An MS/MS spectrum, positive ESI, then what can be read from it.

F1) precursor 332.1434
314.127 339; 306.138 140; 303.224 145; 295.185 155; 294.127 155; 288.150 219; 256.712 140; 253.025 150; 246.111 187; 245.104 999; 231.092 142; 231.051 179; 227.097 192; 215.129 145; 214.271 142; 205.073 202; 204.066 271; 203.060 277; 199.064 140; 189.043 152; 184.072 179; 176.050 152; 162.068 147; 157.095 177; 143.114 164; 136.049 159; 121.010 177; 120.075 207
C17H19FN3O3+; most likely C17H18FN3O3 as [M+H]+. No structure assigned. Likely class: Quinolines and derivatives. Confidence 0.98. It comes off at 183 s.

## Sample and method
Sample origin: Homo sapiens
Instrument: maXis
Preparation in this study: Sputum extracted sequentially with ethyl acetate then methanol, dried, redissolved in methanol; Bruker maXis qTOF, water/acetonitrile gradient with 0.1% formic acid, positive mode data-dependent MS/MS.
Extract: ethyl acetate then methanol
Material: sputum
Clinical group: cystic fibrosis
Title: Old Sputum Longitudinal
Keywords: CF sputum
